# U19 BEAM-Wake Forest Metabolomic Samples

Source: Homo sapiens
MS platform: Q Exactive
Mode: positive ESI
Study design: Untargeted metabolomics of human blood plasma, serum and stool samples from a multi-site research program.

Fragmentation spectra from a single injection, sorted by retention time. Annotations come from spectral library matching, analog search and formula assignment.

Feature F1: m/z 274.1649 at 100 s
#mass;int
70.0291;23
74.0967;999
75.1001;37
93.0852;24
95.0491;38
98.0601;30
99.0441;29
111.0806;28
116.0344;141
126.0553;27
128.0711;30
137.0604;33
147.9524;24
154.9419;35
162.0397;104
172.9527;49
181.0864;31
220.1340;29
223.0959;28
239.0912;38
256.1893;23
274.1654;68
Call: Composition C13H24NO5+; not identified further. (p = 0.94).
Peaks: 74.0967 C4H12N+ | 116.0344 C4H6NO3+ | 162.0397 C5H8NO5+ | 274.1654 C13H24NO5+ precursor

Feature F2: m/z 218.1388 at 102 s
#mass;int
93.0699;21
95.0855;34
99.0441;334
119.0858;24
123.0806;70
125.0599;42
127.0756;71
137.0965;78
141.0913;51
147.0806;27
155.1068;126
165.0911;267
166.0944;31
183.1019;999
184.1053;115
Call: C10H20NO4+; most likely C10H16O4 as [M+NH4]+. No structure assigned. (p = 0.99).
Peaks: 99.0441 C5H7O2+ | 123.0806 C8H11O+ (C2H9NO3 lost) | 125.0599 C7H9O2+ (C3H11NO2 lost) | 127.0756 C7H11O2+ (C3H9NO2 lost) | 137.0965 C9H13O+ (CH7NO3 lost) | 141.0913 C8H13O2+ (C2H7NO2 lost) | 155.1068 C9H15O2+ (CH5NO2 lost) | 165.0911 C10H13O2+ (2 H2O + NH3 lost) | 183.1019 C10H15O3+ (H2O + NH3 lost)
Structure candidates for C10H16O4 [M+NH4]+, most likely first: 6,9-dioxo-decanoic acid, CC(=O)CCC(=O)CCCCC(=O)O, p=18% | something else, p=82%

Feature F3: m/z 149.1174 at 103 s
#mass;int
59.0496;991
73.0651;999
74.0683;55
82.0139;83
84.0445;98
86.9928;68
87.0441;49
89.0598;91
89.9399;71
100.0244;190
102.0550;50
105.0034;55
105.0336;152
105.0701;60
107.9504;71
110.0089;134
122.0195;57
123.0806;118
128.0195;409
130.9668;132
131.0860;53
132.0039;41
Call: C7H17O3+; most likely C7H16O3 as [M+H]+. No structure assigned. (p = 0.97).
Peaks: 59.0496 C3H7O+ (C4H10O2 lost) | 73.0651 C4H9O+ (C3H8O2 lost) | 87.0441 C4H7O2+ (C3H10O lost) | 89.0598 C4H9O2+ (C3H8O lost)

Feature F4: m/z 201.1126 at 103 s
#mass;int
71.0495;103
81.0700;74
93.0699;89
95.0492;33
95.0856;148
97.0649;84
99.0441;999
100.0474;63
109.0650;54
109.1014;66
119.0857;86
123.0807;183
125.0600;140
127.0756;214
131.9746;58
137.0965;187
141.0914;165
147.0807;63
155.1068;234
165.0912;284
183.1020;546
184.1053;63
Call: C10H17O4+; most likely C10H16O4 as [M+H]+. No structure assigned. (p = 0.90).
Peaks: 71.0495 C4H7O+ | 81.0700 C6H9+ | 93.0699 C7H9+ | 95.0856 C7H11+ | 97.0649 C6H9O+ | 99.0441 C5H7O2+ | 109.0650 C7H9O+ (C3H8O3 lost) | 109.1014 C8H13+ (C2H4O4 lost) | 119.0857 C9H11+ (CH6O4 lost) | 123.0807 C8H11O+ (C2H6O3 lost) | 125.0600 C7H9O2+ (C3H8O2 lost) | 127.0756 C7H11O2+ (C3H6O2 lost) | 137.0965 C9H13O+ (CH2O2 + H2O lost) | 141.0914 C8H13O2+ (C2H4O2 lost) | 147.0807 C10H11O+ (3 H2O lost) | 155.1068 C9H15O2+ (CH2O2 lost) | 165.0912 C10H13O2+ (2 H2O lost) | 183.1020 C10H15O3+ (H2O lost)
Structure candidates for C10H16O4 [M+H]+, most likely first: 6,9-dioxo-decanoic acid, CC(=O)CCC(=O)CCCCC(=O)O, p=31% | something else, p=69%

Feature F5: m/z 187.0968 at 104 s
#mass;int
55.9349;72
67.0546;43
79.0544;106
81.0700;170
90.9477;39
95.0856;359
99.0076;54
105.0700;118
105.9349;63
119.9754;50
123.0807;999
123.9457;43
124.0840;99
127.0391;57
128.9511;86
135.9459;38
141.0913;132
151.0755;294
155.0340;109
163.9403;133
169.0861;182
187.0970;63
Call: Composition C9H15O4+; not identified further. (p = 1.00).
Peaks: 67.0546 C5H7+ | 79.0544 C6H7+ | 81.0700 C6H9+ | 95.0856 C7H11+ (C2H4O4 lost) | 99.0076 C4H3O3+ (C5H12O lost) | 105.0700 C8H9+ (CH6O4 lost) | 123.0807 C8H11O+ (CH2O2 + H2O lost) | 127.0391 C6H7O3+ (C3H8O lost) | 141.0913 C8H13O2+ (CH2O2 lost) | 151.0755 C9H11O2+ (2 H2O lost) | 169.0861 C9H13O3+ (H2O lost) | 187.0970 C9H15O4+ precursor

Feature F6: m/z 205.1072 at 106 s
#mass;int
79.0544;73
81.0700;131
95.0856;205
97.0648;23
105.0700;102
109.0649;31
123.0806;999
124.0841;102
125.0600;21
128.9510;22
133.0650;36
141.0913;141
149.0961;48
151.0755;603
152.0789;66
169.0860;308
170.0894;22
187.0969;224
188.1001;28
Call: C9H17O5+; most likely C9H16O5 as [M+H]+. No structure assigned. (p = 0.97).
Peaks: 79.0544 C6H7+ | 81.0700 C6H9+ | 95.0856 C7H11+ | 105.0700 C8H9+ | 123.0806 C8H11O+ (CH6O4 lost) | 141.0913 C8H13O2+ (CH2O2 + H2O lost) | 151.0755 C9H11O2+ (3 H2O lost) | 169.0860 C9H13O3+ (2 H2O lost) | 187.0969 C9H15O4+ (H2O lost)

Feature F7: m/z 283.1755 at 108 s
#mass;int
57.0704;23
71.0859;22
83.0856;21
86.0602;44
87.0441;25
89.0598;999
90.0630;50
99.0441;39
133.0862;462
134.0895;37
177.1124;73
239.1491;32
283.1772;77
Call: Putatively Hexaethylene glycol (C12H26O7, [M+H]+): OCCOCCOCCOCCOCCOCCO.
Peaks: 87.0441 C4H7O2+ | 89.0598 C4H9O2+ (*CCOCCO) | 133.0862 C6H13O3+ (*CCOCCOCCO) | 177.1124 C8H17O4+ (*CCOCCOCCOCCO) | 239.1491 C10H23O6+ (C2H4O lost) | 283.1772 C12H27O7+ precursor

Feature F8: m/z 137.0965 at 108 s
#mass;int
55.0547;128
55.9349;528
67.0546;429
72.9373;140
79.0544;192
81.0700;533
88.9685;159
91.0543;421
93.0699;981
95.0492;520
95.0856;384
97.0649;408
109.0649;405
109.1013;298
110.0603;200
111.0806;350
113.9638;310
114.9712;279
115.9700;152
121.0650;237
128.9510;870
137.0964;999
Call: Composition C9H13O+; not identified further. (p = 1.00).
Peaks: 55.0547 C4H7+ (C5H6O lost) | 67.0546 C5H7+ (C4H6O lost) | 79.0544 C6H7+ (C3H6O lost) | 81.0700 C6H9+ (C3H4O lost) | 91.0543 C7H7+ (C2H6O lost) | 93.0699 C7H9+ (C2H4O lost) | 95.0492 C6H7O+ (C3H6 lost) | 95.0856 C7H11+ (C2H2O lost) | 97.0649 C6H9O+ (C3H4 lost) | 109.0649 C7H9O+ (C2H4 lost) | 109.1013 C8H13+ (CO lost) | 111.0806 C7H11O+ (C2H2 lost) | 121.0650 C8H9O+ (CH4 lost) | 137.0964 C9H13O+ precursor

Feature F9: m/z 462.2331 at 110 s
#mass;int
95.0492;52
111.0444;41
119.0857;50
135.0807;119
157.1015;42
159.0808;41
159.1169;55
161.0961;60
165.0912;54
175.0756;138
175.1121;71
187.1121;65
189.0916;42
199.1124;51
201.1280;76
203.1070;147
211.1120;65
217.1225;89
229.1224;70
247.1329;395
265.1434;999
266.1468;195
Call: C21H36NO10+; most likely C21H32O10 as [M+NH4]+. No structure assigned. (p = 0.99).
Peaks: 95.0492 C6H7O+ | 111.0444 C6H7O2+ | 119.0857 C9H11+ | 135.0807 C9H11O+ | 157.1015 C12H13+ | 159.0808 C11H11O+ | 159.1169 C12H15+ | 161.0961 C11H13O+ | 165.0912 C10H13O2+ | 175.0756 C11H11O2+ | 175.1121 C12H15O+ | 187.1121 C13H15O+ | 189.0916 C12H13O2+ | 199.1124 C14H15O+ | 201.1280 C14H17O+ | 203.1070 C13H15O2+ | 211.1120 C15H15O+ | 217.1225 C14H17O2+ | 229.1224 C15H17O2+ | 247.1329 C15H19O3+ | 265.1434 C15H21O4+
Structure candidates for C21H32O10 [M+NH4]+, most likely first: dihydrophaseic acid 4-O-glucoside, CC(C=CC1(O)C2(C)COC1(C)CC(OC1OC(CO)C(O)C(O)C1O)C2)=CC(=O)O, p=28% | CC1C2(OC3OC(CO)C(O)C(O)C3O)CC34CC(=O)OC3(CC(O)C4C)C1(C)CO2, p=5% | something else, p=67%

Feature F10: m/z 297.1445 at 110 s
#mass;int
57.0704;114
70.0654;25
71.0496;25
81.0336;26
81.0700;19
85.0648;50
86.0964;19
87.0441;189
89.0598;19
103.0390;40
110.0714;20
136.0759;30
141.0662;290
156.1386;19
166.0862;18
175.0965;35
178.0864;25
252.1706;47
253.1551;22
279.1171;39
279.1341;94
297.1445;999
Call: Composition C14H21N2O5+; not identified further. (p = 0.94).
Peaks: 57.0704 C4H9+ | 70.0654 C4H8N+ | 71.0496 C4H7O+ | 81.0336 C5H5O+ | 81.0700 C6H9+ | 85.0648 C5H9O+ | 86.0964 C5H12N+ | 87.0441 C4H7O2+ | 89.0598 C4H9O2+ | 103.0390 C4H7O3+ | 136.0759 C8H10NO+ | 141.0662 C6H9N2O2+ | 156.1386 C9H18NO+ | 166.0862 C9H12NO2+ | 175.0965 C8H15O4+ | 178.0864 C10H12NO2+ | 253.1551 C13H21N2O3+ (CO2 lost) | 279.1341 C14H19N2O4+ (H2O lost) | 297.1445 C14H21N2O5+ precursor

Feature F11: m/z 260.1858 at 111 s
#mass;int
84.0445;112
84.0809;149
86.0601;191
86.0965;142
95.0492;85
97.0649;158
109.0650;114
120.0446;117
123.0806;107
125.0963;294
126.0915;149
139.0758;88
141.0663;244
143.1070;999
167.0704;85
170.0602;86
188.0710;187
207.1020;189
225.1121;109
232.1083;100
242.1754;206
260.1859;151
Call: Composition C13H26NO4+; not identified further. (p = 0.94).
Peaks: 95.0492 C6H7O+ | 97.0649 C6H9O+ | 109.0650 C7H9O+ | 123.0806 C8H11O+ | 125.0963 C8H13O+ | 139.0758 C8H11O2+ | 143.1070 C8H15O2+ | 242.1754 C13H24NO3+ (H2O lost) | 260.1859 C13H26NO4+ precursor

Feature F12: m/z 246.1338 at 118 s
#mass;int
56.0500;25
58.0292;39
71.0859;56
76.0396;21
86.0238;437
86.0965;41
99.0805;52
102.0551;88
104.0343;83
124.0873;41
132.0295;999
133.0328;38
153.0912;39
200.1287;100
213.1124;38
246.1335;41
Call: C11H20NO5+; most likely C11H19NO5 as [M+H]+. No structure assigned. Likely class: Carboxylic acids and derivatives. (p = 0.99).
Peaks: 71.0859 C5H11+ | 86.0238 C3H4NO2+ | 86.0965 C5H12N+ | 99.0805 C6H11O+ | 102.0551 C4H8NO2+ | 104.0343 C3H6NO3+ | 132.0295 C4H6NO4+ | 200.1287 C10H18NO3+ (CH2O2 lost) | 246.1335 C11H20NO5+ precursor
Structure candidates for C11H19NO5 [M+H]+, most likely first: CCCCCC(=O)CC(NCC(=O)O)C(=O)O (in silico), p=20% | something else, p=80%

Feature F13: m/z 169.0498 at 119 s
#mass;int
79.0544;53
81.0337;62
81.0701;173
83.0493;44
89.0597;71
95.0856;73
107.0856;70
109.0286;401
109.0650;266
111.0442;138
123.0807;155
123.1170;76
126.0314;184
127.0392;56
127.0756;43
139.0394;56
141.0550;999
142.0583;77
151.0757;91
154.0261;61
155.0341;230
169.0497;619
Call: C8H9O4+; most likely C8H8O4 as [M+H]+. No structure assigned. (p = 0.95).
Peaks: 79.0544 C6H7+ (C2H2O4 lost) | 81.0337 C5H5O+ (C3H4O3 lost) | 81.0701 C6H9+ (C2O4 lost) | 83.0493 C5H7O+ (C3H2O3 lost) | 109.0286 C6H5O2+ (C2H4O2 lost) | 111.0442 C6H7O2+ (C2H2O2 lost) | 126.0314 C6H6O3+• | 127.0392 C6H7O3+ (C2H2O lost) | 139.0394 C7H7O3+ (CH2O lost) | 141.0550 C7H9O3+ (CO lost) | 155.0341 C7H7O4+ (CH2 lost) | 169.0497 C8H9O4+ precursor
Structure candidates for C8H8O4 [M+H]+, most likely first: 2,6-Dimethoxyquinone, COC1=CC(=O)C=C(OC)C1=O, p=18% | 2,5-Dimethoxy-1,4-benzoquinone, COC1=CC(=O)C(OC)=CC1=O, p=14% | 4,5-dimethoxycyclohexa-3,5-diene-1,2-dione, COC1=CC(=O)C(=O)C=C1OC, p=5% | 3,5-dimethoxycyclohexa-3,5-diene-1,2-dione, COC1=CC(=O)C(=O)C(OC)=C1, p=4% | something else, p=59%

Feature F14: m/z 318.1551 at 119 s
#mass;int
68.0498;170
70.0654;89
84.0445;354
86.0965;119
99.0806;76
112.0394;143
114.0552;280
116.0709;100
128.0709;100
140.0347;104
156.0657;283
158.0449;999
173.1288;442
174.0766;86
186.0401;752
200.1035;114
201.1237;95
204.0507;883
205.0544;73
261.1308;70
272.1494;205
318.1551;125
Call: C14H24NO7+; most likely C14H23NO7 as [M+H]+. No structure assigned. Likely class: Carboxylic acids and derivatives. (p = 0.97).
Peaks: 68.0498 C4H6N+ | 70.0654 C4H8N+ | 84.0445 C4H6NO+ | 86.0965 C5H12N+ | 99.0806 C6H11O+ | 112.0394 C5H6NO2+ | 114.0552 C5H8NO2+ | 116.0709 C5H10NO2+ | 128.0709 C6H10NO2+ | 140.0347 C6H6NO3+ | 156.0657 C7H10NO3+ | 158.0449 C6H8NO4+ | 174.0766 C7H12NO4+ | 186.0401 C7H8NO5+ | 204.0507 C7H10NO6+ | 272.1494 C13H22NO5+ (CH2O2 lost) | 318.1551 C14H24NO7+ precursor

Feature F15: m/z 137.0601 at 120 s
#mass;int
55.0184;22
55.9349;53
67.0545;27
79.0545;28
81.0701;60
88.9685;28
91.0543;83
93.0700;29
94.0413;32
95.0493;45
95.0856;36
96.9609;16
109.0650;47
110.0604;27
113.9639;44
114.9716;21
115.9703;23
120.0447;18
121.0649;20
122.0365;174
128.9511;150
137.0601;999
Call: Composition C8H9O2+; not identified further. (p = 0.99).
Peaks: 55.0184 C3H3O+ (C5H6O lost) | 67.0545 C5H7+ (C3H2O2 lost) | 79.0545 C6H7+ (C2H2O2 lost) | 81.0701 C6H9+ (C2O2 lost) | 91.0543 C7H7+ (CH2O2 lost) | 93.0700 C7H9+ (CO2 lost) | 94.0413 C6H6O+• | 95.0493 C6H7O+ (C2H2O lost) | 109.0650 C7H9O+ (CO lost) | 122.0365 C7H6O2+• | 137.0601 C8H9O2+ precursor

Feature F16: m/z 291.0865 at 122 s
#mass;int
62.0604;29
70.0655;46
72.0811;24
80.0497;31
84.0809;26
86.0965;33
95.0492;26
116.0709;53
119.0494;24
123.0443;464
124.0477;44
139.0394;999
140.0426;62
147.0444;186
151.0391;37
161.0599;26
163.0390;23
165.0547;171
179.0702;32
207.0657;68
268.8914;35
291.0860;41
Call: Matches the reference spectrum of epicatechin. Formula C15H14O6, ion [M+H]+, structure Oc1cc(O)c2c(c1)OC(c1ccc(O)c(O)c1)C(O)C2. Alternative with the same formula: 3`,4,4`,5,7-Pentahydroxyflavan (Oc1cc(O)c2c(c1)OC(c1ccc(O)c(O)c1)CC2O).
Peaks: 95.0492 C6H7O+ | 119.0494 C8H7O+ | 123.0443 C7H7O2+ | 139.0394 C7H7O3+ | 147.0444 C9H7O2+ | 151.0391 C8H7O3+ | 161.0599 C10H9O2+ | 163.0390 C9H7O3+ | 165.0547 C9H9O3+ | 179.0702 C10H11O3+ | 207.0657 C11H11O4+ (C4H4O2 lost) | 291.0860 C15H15O6+ precursor

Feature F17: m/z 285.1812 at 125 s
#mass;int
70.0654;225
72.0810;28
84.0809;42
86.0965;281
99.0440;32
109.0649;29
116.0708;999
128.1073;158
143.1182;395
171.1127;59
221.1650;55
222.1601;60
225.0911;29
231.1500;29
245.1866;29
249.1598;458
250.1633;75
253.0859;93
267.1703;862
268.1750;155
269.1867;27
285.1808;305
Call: Ion formula probably C14H25N2O4+. (p = 0.82).
Peaks: 70.0654 C4H8N+ | 84.0809 C5H10N+ | 86.0965 C5H12N+ | 116.0708 C5H10NO2+ | 128.1073 C7H14NO+ | 143.1182 C7H15N2O+ | 171.1127 C8H15N2O2+ | 221.1650 C13H21N2O+ (CH2O2 + H2O lost) | 249.1598 C14H21N2O2+ (2 H2O lost) | 267.1703 C14H23N2O3+ (H2O lost) | 285.1808 C14H25N2O4+ precursor

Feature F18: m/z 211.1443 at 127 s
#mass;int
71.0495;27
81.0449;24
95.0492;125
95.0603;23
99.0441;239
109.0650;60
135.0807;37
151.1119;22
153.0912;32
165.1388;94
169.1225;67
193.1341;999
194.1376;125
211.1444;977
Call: Composition C11H19N2O2+; not identified further. (p = 1.00).
Peaks: 95.0492 C6H7O+ | 99.0441 C5H7O2+ | 109.0650 C7H9O+ | 165.1388 C10H17N2+ (CH2O2 lost) | 169.1225 C10H17O2+ (CH2N2 lost) | 193.1341 C11H17N2O+ (H2O lost) | 211.1444 C11H19N2O2+ precursor

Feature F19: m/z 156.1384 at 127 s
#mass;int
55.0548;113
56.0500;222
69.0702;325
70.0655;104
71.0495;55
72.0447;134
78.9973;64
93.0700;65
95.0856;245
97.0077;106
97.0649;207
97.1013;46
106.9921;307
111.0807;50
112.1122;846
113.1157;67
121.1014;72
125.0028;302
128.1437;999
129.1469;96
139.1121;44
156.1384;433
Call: Composition C9H18NO+; not identified further. (p = 0.97).
Peaks: 55.0548 C4H7+ | 56.0500 C3H6N+ | 69.0702 C5H9+ (C4H9NO lost) | 70.0655 C4H8N+ (C5H10O lost) | 71.0495 C4H7O+ (C5H11N lost) | 72.0447 C3H6NO+ (C6H12 lost) | 93.0700 C7H9+ (C2H9NO lost) | 95.0856 C7H11+ (C2H7NO lost) | 97.0649 C6H9O+ (C3H9N lost) | 97.1013 C7H13+ (C2H5NO lost) | 111.0807 C7H11O+ (C2H7N lost) | 112.1122 C7H14N+ (C2H4O lost) | 121.1014 C9H13+ (H2O + NH3 lost) | 128.1437 C8H18N+ (CO lost) | 139.1121 C9H15O+ (NH3 lost) | 156.1384 C9H18NO+ precursor

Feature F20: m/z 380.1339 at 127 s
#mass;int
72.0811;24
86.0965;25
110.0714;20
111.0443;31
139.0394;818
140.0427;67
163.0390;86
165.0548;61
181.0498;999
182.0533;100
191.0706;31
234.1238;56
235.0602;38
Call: C18H22NO8+; most likely C18H18O8 as [M+NH4]+. No structure assigned. (p = 0.99).
Peaks: 139.0394 C7H7O3+ | 163.0390 C9H7O3+ | 165.0548 C9H9O3+ | 181.0498 C9H9O4+
